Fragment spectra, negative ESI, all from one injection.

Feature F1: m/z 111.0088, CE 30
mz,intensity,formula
54.964,6,
55.019,29,C3H3O- (loss of C2O2)
83.014,100,C4H3O2- (loss of CO)
111.009,72,C5H3O3- precursor
Composition C5H3O3-; not identified further. May be an in-source fragment. It comes off at 5.1 min.

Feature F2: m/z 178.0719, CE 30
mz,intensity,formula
59.014,51,C2H3O2- (loss of C4H9NO3)
84.046,25,C4H6NO- (loss of C2H6O4)
89.979,25,
130.051,28,C5H8NO3- (loss of CH4O2)
133.969,22,
138.037,17,
160.062,77,C6H10NO4- (loss of H2O)
178.072,100,C6H12NO5- precursor
Composition C6H12NO5-; not identified further. It comes off at 5.1 min.

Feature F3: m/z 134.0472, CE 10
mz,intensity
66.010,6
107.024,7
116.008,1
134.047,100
Composition C5H4N5-; not identified further. It comes off at 5.1 min.

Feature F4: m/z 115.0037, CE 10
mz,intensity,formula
71.014,100,C3H3O2- (loss of CO2)
71.050,22,
87.009,40,C3H3O3- (loss of CO)
99.926,30,
115.004,29,C4H3O4- precursor
C4H3O4-; most likely C4H4O4 as [M-H]-. No structure assigned. It comes off at 5.1 min.
Possible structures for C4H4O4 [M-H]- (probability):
3,5-Dihydroxyfuran-2(5H)-one, O=C1OC(O)C=C1O (0.05)
Formylpyruvate, O=CCC(=O)C(=O)O (0.05)
3-hydroxy-2-oxobut-3-enoic acid, C=C(O)C(=O)C(=O)O (in silico) (0.03)
none of these (0.87)

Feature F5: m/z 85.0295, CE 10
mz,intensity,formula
55.019,21,C3H3O- (loss of CH2O)
57.035,39,C3H5O- (loss of CO)
85.030,100,C4H5O2- precursor
Composition C4H5O2-; not identified further. May be an in-source fragment. It comes off at 5.2 min.

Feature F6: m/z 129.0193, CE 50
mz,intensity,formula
55.019,24,C3H3O- (loss of C2H2O3)
57.035,100,C3H5O- (loss of C2O3)
67.019,77,C4H3O- (loss of CH2O3)
72.993,11,C2HO3- (loss of C3H4O)
85.030,16,C4H5O2- (loss of CO2)
129.020,24,C5H5O4- precursor
Composition C5H5O4-; not identified further. It comes off at 5.2 min.

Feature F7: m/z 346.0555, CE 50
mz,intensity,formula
78.959,100,O3P-
96.970,26,H2O4P-
134.047,16,C5H4N5-
150.981,2,
201.071,3,
202.079,7,
203.088,6,
346.057,11,C10H13N5O7P- precursor
Level 2: adenosine 5'-monophosphate | C10H14N5O7P | [M-H]- | Nc1ncnc2c1ncn2C1OC(COP(=O)(O)O)C(O)C1O The isomer 3'-AMP (Nc1ncnc2c1ncn2C1OC(CO)C(OP(=O)(O)O)C1O) fits about as well. (Nucleosides, nucleotides, and analogues / Purine nucleotides). It comes off at 5.2 min.

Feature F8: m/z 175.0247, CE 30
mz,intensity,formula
58.936,7,
59.014,34,C2H3O2- (loss of C4H4O4)
71.014,41,C3H3O2- (loss of C3H4O4)
87.009,43,C3H3O3- (loss of C3H4O3)
105.943,7,
115.004,100,C4H3O4- (loss of C2H4O2)
117.020,8,C4H5O4- (loss of C2H2O2)
117.837,7,
175.025,49,C6H7O6- precursor
Composition C6H7O6-; not identified further. Class: Dihydrofurans. It comes off at 5.2 min.

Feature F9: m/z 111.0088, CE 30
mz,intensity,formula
55.019,9,C3H3O- (loss of C2O2)
67.019,33,C4H3O- (loss of CO2)
83.014,31,C4H3O2- (loss of CO)
111.009,100,C5H3O3- precursor
C5H3O3-; most likely C5H4O3 as [M-H]-. No structure assigned. It comes off at 5.2 min.
Possible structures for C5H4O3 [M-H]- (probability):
5-hydroxyfuran-2-carbaldehyde, O=Cc1ccc(O)o1 (0.05)
5-hydroxypyran-2-one, O=c1ccc(O)co1 (0.05)
4-hydroxy-5-methylidenefuran-2-one, C=C1OC(=O)C=C1O (0.05)
3-hydroxy-2H-pyran-2-one, O=c1occcc1O (0.05)
none of these (0.80)

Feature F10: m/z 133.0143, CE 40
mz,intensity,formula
59.014,3,
71.014,61,C3H3O2- (loss of CH2O3)
72.993,15,C2HO3- (loss of C2H4O2)
89.024,6,C3H5O3- (loss of CO2)
115.004,100,C4H3O4- (loss of H2O)
133.014,56,C4H5O5- precursor
Putatively Malic acid (C4H6O5, [M-H]-): O=C(O)CC(O)C(=O)O. (Hydroxy acids and derivatives). It comes off at 5.2 min.

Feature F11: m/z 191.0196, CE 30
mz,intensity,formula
57.035,6,C3H5O- (loss of C3H2O6)
85.030,26,C4H5O2- (loss of C2H2O5)
87.009,46,C3H3O3- (loss of C3H4O4)
111.009,100,C5H3O3- (loss of CH4O4)
129.019,7,C5H5O4- (loss of CH2O3)
173.009,4,C6H5O6- (loss of H2O)
191.020,25,C6H7O7- precursor
Neutral formula C6H8O7 ([M-H]-); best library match Citric acid, SMILES OC(=O)CC(O)(CC(=O)O)C(=O)O. Belongs to Organic acids and derivatives > Carboxylic acids and derivatives. It comes off at 5.2 min.

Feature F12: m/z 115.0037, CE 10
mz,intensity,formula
71.014,100,C3H3O2- (loss of CO2)
87.009,7,C3H3O3- (loss of CO)
92.101,5,
99.927,5,
115.004,56,C4H3O4- precursor
C4H3O4-; most likely C4H4O4 as [M-H]-. No structure assigned. It comes off at 5.2 min.
Possible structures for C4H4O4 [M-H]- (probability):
Fumaric acid, O=C(O)C=CC(=O)O (0.15)
3-hydroxy-4-oxobut-2-enoic acid, O=CC(O)=CC(=O)O (0.11)
none of these (0.74)

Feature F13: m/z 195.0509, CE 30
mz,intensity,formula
59.014,22,C2H3O2- (loss of C4H8O5)
75.009,80,C2H3O3- (loss of C4H8O4)
80.965,16,
85.030,9,C4H5O2- (loss of C2H6O5)
87.009,12,C3H3O3- (loss of C3H8O4)
99.009,30,C4H3O3- (loss of C2H8O4)
129.020,30,C5H5O4- (loss of CH6O3)
159.030,16,C6H7O5- (loss of 2 H2O)
176.895,25,
195.051,100,C6H11O7- precursor
Formula C6H12O7, ion [M-H]-. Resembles Gluconic acid (O=C(O)C(O)C(O)C(O)C(O)CO) but not peak for peak; possibly an isomer. Belongs to Organic oxygen compounds / Organooxygen compounds. It comes off at 5.2 min.

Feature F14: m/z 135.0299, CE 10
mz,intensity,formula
66.010,13,
75.009,29,C2H3O3- (loss of C2H4O2)
89.024,9,C3H5O3- (loss of CH2O2)
92.013,2,
93.021,12,
108.032,13,
109.041,2,
117.009,2,
117.019,5,C4H5O4- (loss of H2O)
135.030,100,C4H7O5- precursor
Composition C4H7O5-; not identified further. It comes off at 5.2 min.

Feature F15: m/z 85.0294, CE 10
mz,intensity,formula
55.019,4,C3H3O- (loss of CH2O)
57.035,7,C3H5O- (loss of CO)
57.993,2,
85.030,100,C4H5O2- precursor
Composition C4H5O2-; not identified further. May be an in-source fragment. It comes off at 5.3 min.

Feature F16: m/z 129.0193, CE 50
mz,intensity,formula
55.019,18,C3H3O- (loss of C2H2O3)
57.035,100,C3H5O- (loss of C2O3)
67.019,92,C4H3O- (loss of CH2O3)
71.014,12,C3H3O2- (loss of C2H2O2)
72.993,14,C2HO3- (loss of C3H4O)
83.014,15,C4H3O2- (loss of CH2O2)
85.030,79,C4H5O2- (loss of CO2)
87.008,10,C3H3O3- (loss of C2H2O)
111.010,9,C5H3O3- (loss of H2O)
129.020,26,C5H5O4- precursor
Composition C5H5O4-; not identified further. It comes off at 5.3 min.

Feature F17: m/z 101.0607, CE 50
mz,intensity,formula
55.019,100,C3H3O- (loss of C2H6O)
57.035,70,C3H5O- (loss of C2H4O)
59.014,17,C2H3O2- (loss of C3H6)
101.061,90,C5H9O2- precursor
C5H9O2-; most likely C5H10O2 as [M-H]-. No structure assigned. It comes off at 5.3 min.
Possible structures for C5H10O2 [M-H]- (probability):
Propyl acetate, CCCOC(C)=O (0.11)
1-propan-2-yloxyethenol, C=C(O)OC(C)C (0.03)
none of these (0.86)

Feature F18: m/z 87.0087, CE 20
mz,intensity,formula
59.014,3,C2H3O2- (loss of CO)
72.993,1,C2HO3- (loss of CH2)
87.009,100,C3H3O3- precursor
C3H3O3-; most likely C3H4O3 as [M-H]-. No structure assigned. It comes off at 5.3 min.
Possible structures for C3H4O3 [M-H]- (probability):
Glycidic acid, O=C(O)C1CO1 (0.13)
Pyruvic acid, CC(=O)C(=O)O (0.08)
none of these (0.79)

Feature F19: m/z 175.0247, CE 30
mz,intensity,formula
57.035,4,C3H5O- (loss of C3H2O5)
59.014,36,C2H3O2- (loss of C4H4O4)
71.014,44,C3H3O2- (loss of C3H4O4)
73.030,4,C3H5O2- (loss of C3H2O4)
75.954,4,
78.960,5,
87.009,49,C3H3O3- (loss of C3H4O3)
115.004,100,C4H3O4- (loss of C2H4O2)
115.040,5,
175.026,48,C6H7O6- precursor
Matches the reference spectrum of Ascorbic acid. Formula C6H8O6, ion [M-H]-, structure O=C1OC(C(O)CO)C(O)=C1O. The spectrum does not separate it from OCC(O)c1oc(O)c(O)c1O. Belongs to Organoheterocyclic compounds > Dihydrofurans. It comes off at 5.3 min.

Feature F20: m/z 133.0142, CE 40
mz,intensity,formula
59.014,3,
71.014,64,C3H3O2- (loss of CH2O3)
72.993,18,C2HO3- (loss of C2H4O2)
89.025,8,C3H5O3- (loss of CO2)
115.004,100,C4H3O4- (loss of H2O)
133.014,52,C4H5O5- precursor
Composition C4H5O5-; not identified further. Class: Hydroxy acids and derivatives. It comes off at 5.3 min.

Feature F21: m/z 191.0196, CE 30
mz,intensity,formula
57.035,7,C3H5O- (loss of C3H2O6)
78.959,36,
85.029,28,C4H5O2- (loss of C2H2O5)
87.009,44,C3H3O3- (loss of C3H4O4)
111.009,100,C5H3O3- (loss of CH4O4)
129.019,8,C5H5O4- (loss of CH2O3)
173.009,4,C6H5O6- (loss of H2O)
191.020,26,C6H7O7- precursor
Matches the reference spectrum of Citric acid. Formula C6H8O7, ion [M-H]-, structure O=C(O)CC(O)(CC(=O)O)C(=O)O. Class: Carboxylic acids and derivatives. It comes off at 5.3 min.

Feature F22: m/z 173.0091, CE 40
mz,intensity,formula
67.019,13,C4H3O- (loss of C2H2O5)
71.014,23,C3H3O2- (loss of C3H2O4)
78.959,71,
85.030,12,C4H5O2- (loss of C2O4)
99.009,11,C4H3O3- (loss of C2H2O3)
111.009,100,C5H3O3- (loss of CH2O3)
124.989,8,
142.999,28,C5H3O5- (loss of CH2O)
154.948,9,
173.010,15,C6H5O6- precursor
C6H5O6-; most likely C6H6O6 as [M-H]-. No structure assigned. Class: Lactones. It comes off at 5.3 min.
Possible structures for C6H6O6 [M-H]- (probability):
Dehydroascorbic acid, O=C1OC(C(O)CO)C(=O)C1=O (0.31)
O=C1OC2C(O)C(=O)OC2C1O (0.06)
2-hydroxy-2-(hydroxymethyl)-1,3-dioxepine-4,7-dione, O=C1C=CC(=O)OC(O)(CO)O1 (0.04)
none of these (0.59)

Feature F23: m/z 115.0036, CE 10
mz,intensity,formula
59.014,4,C2H3O2- (loss of C2O2)
71.014,100,C3H3O2- (loss of CO2)
71.050,3,
87.009,6,C3H3O3- (loss of CO)
99.926,5,
115.004,37,C4H3O4- precursor
C4H3O4-; most likely C4H4O4 as [M-H]-. No structure assigned. It comes off at 5.3 min.
Possible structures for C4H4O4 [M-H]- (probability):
Fumaric acid, O=C(O)C=CC(=O)O (0.15)
3-hydroxy-4-oxobut-2-enoic acid, O=CC(O)=CC(=O)O (0.11)
none of these (0.74)

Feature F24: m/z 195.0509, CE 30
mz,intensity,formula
59.014,21,C2H3O2- (loss of C4H8O5)
71.014,8,C3H3O2- (loss of C3H8O5)
75.009,86,C2H3O3- (loss of C4H8O4)
85.030,9,C4H5O2- (loss of C2H6O5)
87.009,10,C3H3O3- (loss of C3H8O4)
89.025,7,C3H5O3- (loss of C3H6O4)
99.009,32,C4H3O3- (loss of C2H8O4)
129.019,31,C5H5O4- (loss of CH6O3)
159.030,17,C6H7O5- (loss of 2 H2O)
195.051,100,C6H11O7- precursor
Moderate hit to Gluconic acid, O=C(O)C(O)C(O)C(O)C(O)CO; C6H12O7 as [M-H]-. The formula is firmer than the structure. Belongs to Organooxygen compounds. It comes off at 5.3 min.

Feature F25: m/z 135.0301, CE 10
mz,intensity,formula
59.014,2,C2H3O2- (loss of C2H4O3)
66.010,7,
75.009,27,C2H3O3- (loss of C2H4O2)
89.025,7,C3H5O3- (loss of CH2O2)
92.013,2,
93.021,8,
108.032,12,
117.009,3,
117.020,4,C4H5O4- (loss of H2O)
135.030,100,C4H7O5- precursor
Composition C4H7O5-; not identified further. It comes off at 5.3 min.

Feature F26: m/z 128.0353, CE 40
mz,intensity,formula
55.019,11,C3H3O- (loss of C2H3NO2)
57.035,57,C3H5O- (loss of C2HNO2)
67.019,36,C4H3O- (loss of CH3NO2)
72.993,5,C2HO3- (loss of C3H5N)
73.030,6,C3H5O2- (loss of C2HNO)
83.014,9,C4H3O2- (loss of CH3NO)
83.033,6,
85.030,100,C4H5O2- (loss of HNCO)
101.024,29,C4H5O3- (loss of HCN)
128.036,5,C5H6NO3- precursor
Composition C5H6NO3-; not identified further. It comes off at 5.3 min.

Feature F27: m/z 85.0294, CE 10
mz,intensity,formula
55.019,15,C3H3O- (loss of CH2O)
57.035,28,C3H5O- (loss of CO)
85.030,100,C4H5O2- precursor
Composition C4H5O2-; not identified further. May be an in-source fragment. It comes off at 5.4 min.

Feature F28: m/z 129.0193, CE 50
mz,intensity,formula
55.019,24,C3H3O- (loss of C2H2O3)
57.035,73,C3H5O- (loss of C2O3)
67.019,74,C4H3O- (loss of CH2O3)
71.014,12,C3H3O2- (loss of C2H2O2)
72.993,13,C2HO3- (loss of C3H4O)
83.014,10,C4H3O2- (loss of CH2O2)
85.030,100,C4H5O2- (loss of CO2)
101.025,8,C4H5O3- (loss of CO)
111.010,8,
129.021,33,C5H5O4- precursor
Composition C5H5O4-; not identified further. It comes off at 5.4 min.

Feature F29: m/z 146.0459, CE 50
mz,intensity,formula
102.056,100,C4H8NO2- (loss of CO2)
128.035,42,C5H6NO3- (loss of H2O)
146.046,34,C5H8NO4- precursor
Best structure, with high confidence: glutamic acid, NC(CCC(=O)O)C(=O)O (C5H9NO4, [M-H]-). Class: Carboxylic acids and derivatives. It comes off at 5.4 min.
Possible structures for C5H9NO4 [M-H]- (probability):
glutamic acid, NC(CCC(=O)O)C(=O)O (0.96)
none of these (0.04)

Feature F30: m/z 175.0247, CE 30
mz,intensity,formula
59.014,28,C2H3O2- (loss of C4H4O4)
71.014,34,C3H3O2- (loss of C3H4O4)
72.993,6,C2HO3- (loss of C4H6O3)
73.030,6,C3H5O2- (loss of C3H2O4)
78.959,5,
85.030,8,C4H5O2- (loss of C2H2O4)
87.009,41,C3H3O3- (loss of C3H4O3)
101.025,7,C4H5O3- (loss of C2H2O3)
115.004,100,C4H3O4- (loss of C2H4O2)
175.025,59,C6H7O6- precursor
Putatively Ascorbic acid (C6H8O6, [M-H]-): O=C1OC(C(O)CO)C(O)=C1O Could also be OCC(O)c1oc(O)c(O)c1O. (Dihydrofurans). It comes off at 5.4 min.

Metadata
MS platform: Thermo Orbitrap Exploris 120
Run details: run type: pooled QC; chromatography: HILIC; Premier ZHILIC column (2.1 × 100 mm, 1.7 μm); material: Colon
Dataset: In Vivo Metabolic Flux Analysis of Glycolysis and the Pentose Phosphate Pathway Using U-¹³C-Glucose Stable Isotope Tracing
